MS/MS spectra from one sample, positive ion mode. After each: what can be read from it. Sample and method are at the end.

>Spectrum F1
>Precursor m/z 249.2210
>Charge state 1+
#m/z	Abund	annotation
249.221	100	C17H29O+ (precursor)
189.128	25
163.112	37	C11H15O+ (loss of C6H14)
147.117	21	C11H15+ (loss of C6H14O)
137.096	36	C9H13O+ (loss of C8H16)
133.101	28	C10H13+ (loss of C7H16O)
123.080	28	C8H11O+ (loss of C9H18)
121.101	33	C9H13+ (loss of C8H16O)
119.085	23	C9H11+ (loss of C8H18O)
109.101	29	C8H13+ (loss of C9H16O)
107.086	31	C8H11+ (loss of C9H18O)
105.070	27	C8H9+ (loss of C9H20O)
95.086	63	C7H11+ (loss of C10H18O)
93.070	26	C7H9+ (loss of C10H20O)
81.070	49	C6H9+ (loss of C11H20O)
79.054	22	C6H7+ (loss of C11H22O)
69.070	23	C5H9+ (loss of C12H20O)
67.055	39	C5H7+ (loss of C12H22O)
-> Composition C17H29O+; not identified further. Confidence 1.00. RT 4.4 min.

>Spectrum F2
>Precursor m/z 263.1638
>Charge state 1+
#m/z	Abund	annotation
263.164	100	C16H23O3+ (precursor)
245.154	35	C16H21O2+ (loss of H2O)
175.112	27	C12H15O+ (loss of C4H8O2)
157.101	26	C12H13+ (loss of C4H10O3)
149.096	24	C10H13O+ (loss of C6H10O2)
135.081	35	C9H11O+ (loss of C7H12O2)
133.102	36	C10H13+ (loss of C6H10O3)
123.081	29	C8H11O+ (loss of C8H12O2)
121.101	24	C9H13+ (loss of C7H10O3)
121.065	24	C8H9O+ (loss of C8H14O2)
119.085	24	C9H11+ (loss of C7H12O3)
109.065	28	C7H9O+ (loss of C9H14O2)
107.086	34	C8H11+ (loss of C8H12O3)
105.070	27	C8H9+ (loss of C8H14O3)
95.085	32	C7H11+ (loss of C9H12O3)
95.049	24	C6H7O+ (loss of C10H16O2)
93.070	39	C7H9+ (loss of C9H14O3)
81.070	32	C6H9+ (loss of C10H14O3)
-> Composition C16H23O3+; not identified further. Confidence 1.00. RT 4.5 min.

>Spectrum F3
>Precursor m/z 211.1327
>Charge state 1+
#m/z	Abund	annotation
211.129	31
193.122	70	C12H17O2+ (loss of H2O)
175.112	34	C12H15O+ (loss of 2 H2O)
153.091	38	C9H13O2+ (loss of C3H6O)
133.101	36	C10H13+ (loss of C2H6O3)
119.086	50	C9H11+ (loss of C3H8O3)
109.065	37	C7H9O+ (loss of C5H10O2)
107.086	40	C8H11+ (loss of C4H8O3)
105.070	47	C8H9+ (loss of C4H10O3)
99.044	34	C5H7O2+ (loss of C7H12O)
95.086	30	C7H11+ (loss of C5H8O3)
95.049	56	C6H7O+ (loss of C6H12O2)
93.070	42	C7H9+ (loss of C5H10O3)
91.054	40	C7H7+ (loss of C5H12O3)
83.086	43	C6H11+ (loss of C6H8O3)
83.049	44	C5H7O+ (loss of C7H12O2)
81.070	43	C6H9+ (loss of C6H10O3)
81.034	100	C5H5O+ (loss of C7H14O2)
-> Composition C12H19O3+; not identified further. Confidence 1.00. RT 4.5 min.

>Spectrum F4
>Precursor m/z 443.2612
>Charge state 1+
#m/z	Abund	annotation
443.263	26	C23H39O8+ (precursor)
227.128	37	C12H19O4+
191.106	31	C12H15O2+
181.123	40	C11H17O2+
163.112	47	C11H15O+
125.096	66	C8H13O+
121.101	30	C9H13+
111.044	26	C6H7O2+
109.101	26	C8H13+
107.086	50	C8H11+
97.101	41	C7H13+
93.070	30	C7H9+
83.049	24	C5H7O+
81.070	26	C6H9+
79.054	26	C6H7+
67.054	30	C5H7+
59.050	100	C3H7O+
55.055	25	C4H7+
-> Ion C23H39O8+; neutral C23H38O8, RDBE 5; structure open. RT 4.5 min.

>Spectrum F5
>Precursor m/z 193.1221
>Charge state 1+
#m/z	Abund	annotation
193.122	100	C12H17O2+ (precursor)
175.112	22	C12H15O+ (loss of H2O)
161.060	20
147.117	20	C11H15+ (loss of CH2O2)
135.080	17	C9H11O+ (loss of C3H6O)
135.044	16	C8H7O2+ (loss of C4H10)
133.101	38	C10H13+ (loss of C2H4O2)
133.065	24	C9H9O+ (loss of C3H8O)
119.086	27	C9H11+ (loss of C3H6O2)
107.086	31	C8H11+ (loss of C4H6O2)
105.070	42	C8H9+ (loss of C4H8O2)
95.086	13	C7H11+ (loss of C5H6O2)
95.049	20	C6H7O+ (loss of C6H10O)
93.070	18	C7H9+ (loss of C5H8O2)
91.054	13	C7H7+ (loss of C5H10O2)
81.070	14	C6H9+ (loss of C6H8O2)
81.034	36	C5H5O+ (loss of C7H12O)
79.054	13	C6H7+ (loss of C6H10O2)
-> Composition C12H17O2+; not identified further. Possibly formed in the source. Confidence 1.00. RT 4.5 min.

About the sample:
Species: Homo sapiens
Acquired on: Q Exactive
Sample: material: stool; treatment: sleep restriction/sleep loss; method: C18 reverse phase, positive mode, Q Exactive; time: visit 2; extract: ethanol-water (9:1)
Study: ONR Primary - Stool
Tags: metabolomics, GNPS, Humans, Sleep
